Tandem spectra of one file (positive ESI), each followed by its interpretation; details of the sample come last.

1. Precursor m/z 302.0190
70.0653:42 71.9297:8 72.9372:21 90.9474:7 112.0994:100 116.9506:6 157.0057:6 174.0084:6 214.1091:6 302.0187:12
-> No annotation. Retention time: 453 s.

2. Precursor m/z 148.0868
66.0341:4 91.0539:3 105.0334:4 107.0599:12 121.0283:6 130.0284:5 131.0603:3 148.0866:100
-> Ion formula C8H10N3+; adduct and structure open. Retention time: 460 s.
Fragment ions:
- m/z 66.0341 C4H4N+ loss of C4H6N2
- m/z 91.0539 C7H7+ loss of CH3N3
- m/z 107.0599 C6H7N2+ loss of C2H3N
- m/z 131.0603 C8H7N2+ loss of NH3
- m/z 148.0866 C8H10N3+ precursor

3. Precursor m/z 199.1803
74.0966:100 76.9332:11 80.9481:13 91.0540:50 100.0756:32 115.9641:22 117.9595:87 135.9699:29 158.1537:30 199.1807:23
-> C11H23N2O+; most likely C11H22N2O as [M+H]+. No structure assigned. Retention time: 468 s.
Candidates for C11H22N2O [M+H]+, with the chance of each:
- 3-cyclohexyl-1,1-diethylurea, CCN(CC)C(=O)NC1CCCCC1 (38%)
- none of these (62%)
Fragment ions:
- m/z 74.0966 C4H12N+
- m/z 91.0540 C7H7+
- m/z 100.0756 C5H10NO+ loss of C6H13N
- m/z 158.1537 C9H20NO+ loss of C2H3N
- m/z 199.1807 C11H23N2O+ precursor

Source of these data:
Species: Homo sapiens
Instrument: Q Exactive
Preparation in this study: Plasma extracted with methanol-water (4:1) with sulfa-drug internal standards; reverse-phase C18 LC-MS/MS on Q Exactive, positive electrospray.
Material: blood plasma
Sampling clock time: 5:20
Clinical group: sleep deprivation
Extract: methanol-water (4:1)
Time: Visit2
Method: C18 positive mode Q Exactive
Data set: ONR Primary - Human-Plasma
